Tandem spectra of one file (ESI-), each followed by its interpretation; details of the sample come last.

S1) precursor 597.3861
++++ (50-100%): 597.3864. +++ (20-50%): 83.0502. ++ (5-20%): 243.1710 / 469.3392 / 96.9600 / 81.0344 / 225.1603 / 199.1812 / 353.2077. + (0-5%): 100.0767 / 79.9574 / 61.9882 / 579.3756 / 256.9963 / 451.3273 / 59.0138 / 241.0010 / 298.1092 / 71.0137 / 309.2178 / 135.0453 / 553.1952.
The ion is C30H53N4O8-. Likely class: Fatty Acyls. Energy setting: 27.5.
Peaks: 597.3864: precursor; 579.3756: C30H51N4O7- (H2O lost); 469.3392: C24H45N4O5- (C6H8O3 lost); 298.1092: C17H16NO4-; 243.1710: C12H23N2O3-; 199.1812: C11H23N2O-; 100.0767: C5H10NO-; 83.0502: C5H7O-; 81.0344: C5H5O-; 71.0137: C3H3O2-; 59.0138: C2H3O2-

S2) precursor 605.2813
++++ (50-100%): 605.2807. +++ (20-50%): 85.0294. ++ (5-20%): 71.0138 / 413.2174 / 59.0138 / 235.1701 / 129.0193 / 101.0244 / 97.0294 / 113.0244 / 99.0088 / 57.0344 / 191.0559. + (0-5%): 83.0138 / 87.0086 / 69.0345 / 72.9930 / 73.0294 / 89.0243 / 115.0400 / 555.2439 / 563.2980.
The ion is C28H45O14-. Energy setting: 27.5.
Peaks: 605.2807: precursor; 235.1701: C15H23O2-; 191.0559: C7H11O6-; 129.0193: C5H5O4-; 115.0400: C5H7O3-; 113.0244: C5H5O3-; 101.0244: C4H5O3-; 99.0088: C4H3O3-; 97.0294: C5H5O2-; 89.0243: C3H5O3-; 87.0086: C3H3O3-; 85.0294: C4H5O2-; 83.0138: C4H3O2-; 73.0294: C3H5O2-; 72.9930: C2HO3-; 71.0138: C3H3O2-; 69.0345: C4H5O-; 59.0138: C2H3O2-; 57.0344: C3H5O-

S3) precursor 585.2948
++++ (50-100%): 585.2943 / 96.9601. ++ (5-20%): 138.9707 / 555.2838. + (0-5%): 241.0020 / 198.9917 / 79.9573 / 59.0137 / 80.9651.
Ion C26H49O12S-, likely [M-H]- of C26H50O12S; structure open. Energy setting: 27.5.
Structure candidates for C26H50O12S [M-H]-, most likely first: CCCCCCCCCCCCCCCOCC(COC1OC(CO)C(O)C(OS(=O)(=O)O)C1O)OC(C)=O 0.13; other 0.87
Peaks: 585.2943: precursor; 555.2838: C25H47O11S- (CH2O lost); 241.0020: C6H9O8S-; 198.9917: C4H7O7S-; 138.9707: C2H3O5S-; 96.9601: HO4S-

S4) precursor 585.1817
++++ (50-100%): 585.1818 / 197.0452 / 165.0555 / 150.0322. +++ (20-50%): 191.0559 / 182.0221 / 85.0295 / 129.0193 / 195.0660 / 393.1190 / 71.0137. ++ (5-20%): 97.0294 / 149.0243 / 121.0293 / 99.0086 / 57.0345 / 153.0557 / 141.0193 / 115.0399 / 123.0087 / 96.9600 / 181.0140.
The ion is C26H33O15-. Energy setting: 27.5.
Peaks: 585.1818: precursor; 393.1190: C19H21O9- (C7H12O6 lost); 197.0452: C9H9O5-; 195.0660: C10H11O4-; 191.0559: C7H11O6-; 182.0221: C8H6O5-•; 181.0140: C8H5O5-; 165.0555: C9H9O3-; 153.0557: C8H9O3-; 150.0322: C8H6O3-•; 149.0243: C8H5O3-; 141.0193: C6H5O4-; 129.0193: C5H5O4-; 121.0293: C7H5O2-; 115.0399: C5H7O3-; 99.0086: C4H3O3-; 97.0294: C5H5O2-; 85.0295: C4H5O2-; 71.0137: C3H3O2-; 57.0345: C3H5O-

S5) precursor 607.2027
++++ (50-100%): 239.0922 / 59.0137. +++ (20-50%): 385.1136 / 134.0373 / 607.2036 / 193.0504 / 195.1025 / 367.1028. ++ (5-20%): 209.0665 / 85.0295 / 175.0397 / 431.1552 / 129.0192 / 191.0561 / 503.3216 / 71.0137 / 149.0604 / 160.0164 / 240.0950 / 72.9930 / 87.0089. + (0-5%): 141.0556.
The ion is C29H35O14-. Energy setting: 27.5.
Peaks: 607.2036: precursor; 385.1136: C17H21O10-; 239.0922: C12H15O5-; 209.0665: C7H13O7-; 195.1025: C11H15O3-; 193.0504: C10H9O4-; 191.0561: C7H11O6-; 175.0397: C10H7O3-; 149.0604: C9H9O2-; 141.0556: C7H9O3-; 134.0373: C8H6O2-•; 129.0192: C5H5O4-; 87.0089: C3H3O3-; 85.0295: C4H5O2-; 72.9930: C2HO3-; 71.0137: C3H3O2-; 59.0137: C2H3O2-

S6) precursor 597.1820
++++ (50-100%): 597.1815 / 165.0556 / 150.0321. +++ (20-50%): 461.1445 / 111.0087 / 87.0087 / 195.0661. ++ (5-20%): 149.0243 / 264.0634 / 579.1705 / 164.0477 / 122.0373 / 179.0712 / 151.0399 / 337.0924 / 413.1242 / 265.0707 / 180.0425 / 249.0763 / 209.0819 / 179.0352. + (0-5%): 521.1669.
The ion is C27H33O15-. Energy setting: 27.5.
Peaks: 597.1815: precursor; 521.1669: C25H29O12- (C2H4O3 lost); 413.1242: C22H21O8- (C5H12O7 lost); 209.0819: C11H13O4-; 195.0661: C10H11O4-; 179.0712: C10H11O3-; 179.0352: C9H7O4-; 165.0556: C9H9O3-; 164.0477: C9H8O3-•; 151.0399: C8H7O3-; 150.0321: C8H6O3-•; 149.0243: C8H5O3-; 122.0373: C7H6O2-•; 111.0087: C5H3O3-; 87.0087: C3H3O3-

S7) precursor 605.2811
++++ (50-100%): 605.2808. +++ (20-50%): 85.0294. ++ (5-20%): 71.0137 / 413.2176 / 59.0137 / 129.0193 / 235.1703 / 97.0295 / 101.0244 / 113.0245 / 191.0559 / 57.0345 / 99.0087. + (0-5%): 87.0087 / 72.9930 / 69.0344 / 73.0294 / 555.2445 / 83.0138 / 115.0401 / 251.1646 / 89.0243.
The ion is C28H45O14-. Energy setting: 27.5.
Peaks: 605.2808: precursor; 555.2445: C27H39O12- (CH6O2 lost); 413.2176: C21H33O8- (C7H12O6 lost); 235.1703: C15H23O2-; 191.0559: C7H11O6-; 129.0193: C5H5O4-; 115.0401: C5H7O3-; 113.0245: C5H5O3-; 101.0244: C4H5O3-; 99.0087: C4H3O3-; 97.0295: C5H5O2-; 89.0243: C3H5O3-; 87.0087: C3H3O3-; 85.0294: C4H5O2-; 83.0138: C4H3O2-; 73.0294: C3H5O2-; 72.9930: C2HO3-; 71.0137: C3H3O2-; 69.0344: C4H5O-; 59.0137: C2H3O2-; 57.0345: C3H5O-

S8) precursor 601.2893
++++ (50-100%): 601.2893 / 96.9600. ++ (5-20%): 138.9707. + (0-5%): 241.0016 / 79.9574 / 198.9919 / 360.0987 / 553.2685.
No annotation. Energy setting: 27.5.

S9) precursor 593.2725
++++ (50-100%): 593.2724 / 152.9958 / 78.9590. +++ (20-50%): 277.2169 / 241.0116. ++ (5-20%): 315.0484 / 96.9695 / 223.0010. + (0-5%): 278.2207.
lysophosphatidylinositol; LPI 18:3; C27H47O12P; [M-H]-. Energy setting: 27.5.
Peaks: 593.2724: precursor; 315.0484: C9H16O10P-; 277.2169: C18H29O2-; 241.0116: C6H10O8P-; 223.0010: C6H8O7P-; 152.9958: C3H6O5P-; 96.9695: H2O4P-; 78.9590: O3P-

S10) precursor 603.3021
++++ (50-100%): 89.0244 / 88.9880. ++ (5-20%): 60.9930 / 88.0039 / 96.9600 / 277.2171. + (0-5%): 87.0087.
Unassigned. Energy setting: 27.5.

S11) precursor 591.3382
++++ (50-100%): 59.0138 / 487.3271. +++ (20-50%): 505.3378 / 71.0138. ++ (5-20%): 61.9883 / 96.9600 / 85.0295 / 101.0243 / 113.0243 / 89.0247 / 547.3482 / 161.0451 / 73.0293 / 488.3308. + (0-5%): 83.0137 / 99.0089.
The ion is C29H51O12-. Energy setting: 27.5.
Peaks: 547.3482: C28H51O10- (CO2 lost); 505.3378: C26H49O9- (C3H2O3 lost); 487.3271: C26H47O8- (C3H4O4 lost); 161.0451: C6H9O5-; 113.0243: C5H5O3-; 101.0243: C4H5O3-; 89.0247: C3H5O3-; 85.0295: C4H5O2-; 73.0293: C3H5O2-; 71.0138: C3H3O2-; 59.0138: C2H3O2-

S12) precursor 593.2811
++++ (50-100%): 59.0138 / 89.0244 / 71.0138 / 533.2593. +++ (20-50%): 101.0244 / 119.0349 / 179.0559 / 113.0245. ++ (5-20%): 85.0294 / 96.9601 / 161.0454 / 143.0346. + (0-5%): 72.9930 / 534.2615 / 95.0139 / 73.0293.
The ion is C27H45O14-. Energy setting: 27.5.
Peaks: 179.0559: C6H11O6-; 161.0454: C6H9O5-; 143.0346: C6H7O4-; 119.0349: C4H7O4-; 113.0245: C5H5O3-; 101.0244: C4H5O3-; 89.0244: C3H5O3-; 85.0294: C4H5O2-; 72.9930: C2HO3-; 71.0138: C3H3O2-; 59.0138: C2H3O2-

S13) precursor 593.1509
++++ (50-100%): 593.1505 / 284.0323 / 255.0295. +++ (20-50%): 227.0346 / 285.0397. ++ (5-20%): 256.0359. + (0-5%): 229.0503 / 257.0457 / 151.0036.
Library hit: kaempferol-3-O-rutinoside; C27H30O15; [M-H]-; CC1OC(OCC2OC(Oc3c(-c4ccc(O)cc4)oc4cc(O)cc(O)c4c3=O)C(O)C(O)C2O)C(O)C(O)C1O. The isomer Kaempferol-3-O-glucosyl(1-2)rhamnoside (CC1OC(Oc2c(-c3ccc(O)cc3)oc3cc(O)cc(O)c3c2=O)C(OC2OC(CO)C(O)C(O)C2O)C(O)C1O) fits about as well. Compound class: Flavonoids. Energy setting: 27.5.
Peaks: 593.1505: precursor; 284.0323: C15H8O6-•; 257.0457: C14H9O5-; 229.0503: C13H9O4-; 227.0346: C13H7O4-

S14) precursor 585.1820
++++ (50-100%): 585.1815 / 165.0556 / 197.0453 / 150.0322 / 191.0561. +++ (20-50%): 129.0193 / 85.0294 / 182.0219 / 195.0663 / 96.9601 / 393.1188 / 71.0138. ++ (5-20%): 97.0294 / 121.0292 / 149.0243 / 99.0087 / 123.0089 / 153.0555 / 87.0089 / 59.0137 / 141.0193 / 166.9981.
The ion is C26H33O15-. Energy setting: 27.5.
Peaks: 585.1815: precursor; 393.1188: C19H21O9- (C7H12O6 lost); 197.0453: C9H9O5-; 195.0663: C10H11O4-; 191.0561: C7H11O6-; 182.0219: C8H6O5-•; 165.0556: C9H9O3-; 153.0555: C8H9O3-; 150.0322: C8H6O3-•; 149.0243: C8H5O3-; 141.0193: C6H5O4-; 129.0193: C5H5O4-; 121.0292: C7H5O2-; 99.0087: C4H3O3-; 97.0294: C5H5O2-; 87.0089: C3H3O3-; 85.0294: C4H5O2-; 71.0138: C3H3O2-; 59.0137: C2H3O2-

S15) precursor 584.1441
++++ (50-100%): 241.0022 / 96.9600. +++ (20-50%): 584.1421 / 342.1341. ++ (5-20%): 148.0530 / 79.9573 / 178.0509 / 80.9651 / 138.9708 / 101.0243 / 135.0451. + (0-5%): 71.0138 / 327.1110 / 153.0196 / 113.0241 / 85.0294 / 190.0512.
The ion is C25H30NO13S-. Energy setting: 27.5.
Peaks: 584.1421: precursor; 342.1341: C23H20NS-; 178.0509: C9H8NO3-; 153.0196: C7H5O4-; 148.0530: C9H8O2-•; 138.9708: C2H3O5S-; 135.0451: C8H7O2-; 101.0243: C4H5O3-; 96.9600: HO4S-; 80.9651: HO3S-; 71.0138: C3H3O2-

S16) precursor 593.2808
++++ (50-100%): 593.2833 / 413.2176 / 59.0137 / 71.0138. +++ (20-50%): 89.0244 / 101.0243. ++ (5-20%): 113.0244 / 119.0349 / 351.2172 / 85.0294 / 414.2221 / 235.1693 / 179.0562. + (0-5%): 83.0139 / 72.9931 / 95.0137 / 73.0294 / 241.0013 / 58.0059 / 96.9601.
The ion is C27H45O14-. Energy setting: 27.5.
Peaks: 593.2833: precursor; 413.2176: C21H33O8- (C6H12O6 lost); 179.0562: C6H11O6-; 119.0349: C4H7O4-; 113.0244: C5H5O3-; 101.0243: C4H5O3-; 95.0137: C5H3O2-; 89.0244: C3H5O3-; 85.0294: C4H5O2-; 83.0139: C4H3O2-; 73.0294: C3H5O2-; 72.9931: C2HO3-; 71.0138: C3H3O2-; 59.0137: C2H3O2-

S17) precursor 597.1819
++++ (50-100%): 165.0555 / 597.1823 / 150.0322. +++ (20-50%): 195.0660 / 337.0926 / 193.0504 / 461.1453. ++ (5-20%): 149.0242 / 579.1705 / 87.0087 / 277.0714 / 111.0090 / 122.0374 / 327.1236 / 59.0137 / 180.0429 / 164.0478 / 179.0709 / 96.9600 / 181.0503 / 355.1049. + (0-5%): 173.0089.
The ion is C27H33O15-. Energy setting: 27.5.
Peaks: 597.1823: precursor; 461.1453: C23H25O10- (C4H8O5 lost); 355.1049: C16H19O9-; 337.0926: C16H17O8-; 327.1236: C19H19O5-; 277.0714: C14H13O6-; 195.0660: C10H11O4-; 193.0504: C10H9O4-; 181.0503: C9H9O4-; 179.0709: C10H11O3-; 173.0089: C6H5O6-; 165.0555: C9H9O3-; 150.0322: C8H6O3-•; 149.0242: C8H5O3-; 111.0090: C5H3O3-; 87.0087: C3H3O3-; 59.0137: C2H3O2-

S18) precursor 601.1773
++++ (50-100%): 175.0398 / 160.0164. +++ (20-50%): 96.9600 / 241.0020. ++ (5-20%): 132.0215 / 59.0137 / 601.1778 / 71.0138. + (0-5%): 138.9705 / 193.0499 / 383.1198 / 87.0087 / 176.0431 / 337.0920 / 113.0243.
Ion C26H33O16-, likely [M-H]- of C26H34O16; structure open. Likely class: Cinnamic acids and derivatives. Energy setting: 27.5.
Peaks: 601.1778: precursor; 383.1198: C14H23O12-; 175.0398: C10H7O3-; 87.0087: C3H3O3-; 71.0138: C3H3O2-; 59.0137: C2H3O2-

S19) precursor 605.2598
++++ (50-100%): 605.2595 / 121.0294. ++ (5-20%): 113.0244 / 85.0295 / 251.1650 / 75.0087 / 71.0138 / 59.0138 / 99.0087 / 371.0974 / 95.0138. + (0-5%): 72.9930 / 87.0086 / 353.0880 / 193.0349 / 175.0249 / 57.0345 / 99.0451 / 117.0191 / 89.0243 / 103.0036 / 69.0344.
Ion formula probably C31H41O12-. Energy setting: 27.5.
Peaks: 605.2595: precursor; 353.0880: C16H17O9-; 251.1650: C15H23O3-; 193.0349: C6H9O7-; 175.0249: C6H7O6-; 121.0294: C7H5O2-; 117.0191: C4H5O4-; 113.0244: C5H5O3-; 103.0036: C3H3O4-; 99.0451: C5H7O2-; 99.0087: C4H3O3-; 95.0138: C5H3O2-; 89.0243: C3H5O3-; 87.0086: C3H3O3-; 85.0295: C4H5O2-; 75.0087: C2H3O3-; 72.9930: C2HO3-; 71.0138: C3H3O2-; 59.0138: C2H3O2-; 57.0345: C3H5O-

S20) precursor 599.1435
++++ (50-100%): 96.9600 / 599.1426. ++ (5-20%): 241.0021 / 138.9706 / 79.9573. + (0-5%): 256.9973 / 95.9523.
Ion C26H31O14S-, likely [M-H]- of C26H32O14S; structure open. Energy setting: 27.5.
Peaks: 599.1426: precursor; 241.0021: C6H9O8S-; 138.9706: C2H3O5S-; 96.9600: HO4S-

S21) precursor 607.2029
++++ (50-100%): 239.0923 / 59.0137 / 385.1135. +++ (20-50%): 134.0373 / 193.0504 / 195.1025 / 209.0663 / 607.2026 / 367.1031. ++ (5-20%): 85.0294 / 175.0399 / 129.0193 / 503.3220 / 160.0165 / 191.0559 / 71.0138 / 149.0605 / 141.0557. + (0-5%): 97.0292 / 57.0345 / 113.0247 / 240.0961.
The ion is C29H35O14-. Energy setting: 27.5.
Peaks: 607.2026: precursor; 385.1135: C17H21O10-; 367.1031: C17H19O9-; 239.0923: C12H15O5-; 209.0663: C7H13O7-; 195.1025: C11H15O3-; 193.0504: C10H9O4-; 191.0559: C7H11O6-; 175.0399: C10H7O3-; 149.0605: C9H9O2-; 141.0557: C7H9O3-; 134.0373: C8H6O2-•; 129.0193: C5H5O4-; 113.0247: C5H5O3-; 97.0292: C5H5O2-; 85.0294: C4H5O2-; 71.0138: C3H3O2-; 59.0137: C2H3O2-; 57.0345: C3H5O-

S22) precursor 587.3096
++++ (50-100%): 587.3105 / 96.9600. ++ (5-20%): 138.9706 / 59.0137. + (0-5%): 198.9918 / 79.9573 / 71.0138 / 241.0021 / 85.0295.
Not annotated. Energy setting: 27.5.

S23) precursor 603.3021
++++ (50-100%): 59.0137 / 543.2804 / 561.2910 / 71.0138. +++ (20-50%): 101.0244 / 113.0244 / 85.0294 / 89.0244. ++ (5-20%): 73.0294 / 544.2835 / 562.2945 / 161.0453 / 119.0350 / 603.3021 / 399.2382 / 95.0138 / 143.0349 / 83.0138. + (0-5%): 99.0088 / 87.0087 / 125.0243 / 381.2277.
The ion is C29H47O13-. Energy setting: 27.5.
Peaks: 603.3021: precursor; 561.2910: C27H45O12- (C2H2O lost); 543.2804: C27H43O11- (C2H4O2 lost); 161.0453: C6H9O5-; 143.0349: C6H7O4-; 119.0350: C4H7O4-; 113.0244: C5H5O3-; 101.0244: C4H5O3-; 99.0088: C4H3O3-; 95.0138: C5H3O2-; 89.0244: C3H5O3-; 87.0087: C3H3O3-; 85.0294: C4H5O2-; 83.0138: C4H3O2-; 73.0294: C3H5O2-; 71.0138: C3H3O2-; 59.0137: C2H3O2-

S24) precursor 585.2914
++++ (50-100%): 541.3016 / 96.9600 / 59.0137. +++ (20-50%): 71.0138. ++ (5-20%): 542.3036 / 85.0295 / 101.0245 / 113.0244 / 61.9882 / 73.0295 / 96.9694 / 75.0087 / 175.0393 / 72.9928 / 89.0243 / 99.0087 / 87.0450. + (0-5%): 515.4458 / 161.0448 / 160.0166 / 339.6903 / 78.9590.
The ion is C29H45O12-. Likely class: Prenol lipids. Energy setting: 27.5.
Peaks: 541.3016: C28H45O10- (CO2 lost); 113.0244: C5H5O3-; 101.0245: C4H5O3-; 99.0087: C4H3O3-; 89.0243: C3H5O3-; 87.0450: C4H7O2-; 85.0295: C4H5O2-; 75.0087: C2H3O3-; 73.0295: C3H5O2-; 72.9928: C2HO3-; 71.0138: C3H3O2-; 59.0137: C2H3O2-

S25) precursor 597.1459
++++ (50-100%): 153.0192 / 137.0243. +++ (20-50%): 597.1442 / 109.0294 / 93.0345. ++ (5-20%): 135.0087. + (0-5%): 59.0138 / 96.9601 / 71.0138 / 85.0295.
Ion C26H29O16-, likely [M-H]- of C26H30O16; structure open. Energy setting: 27.5.
Peaks: 597.1442: precursor; 153.0192: C7H5O4-; 137.0243: C7H5O3-; 109.0294: C6H5O2-; 93.0345: C6H5O-; 59.0138: C2H3O2-

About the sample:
Source given for the study: Bassia scoparia
MS platform: Q Exactive
Data set: Reference metabolome of Bassia scoparia, several tissues, redundant spectra removed
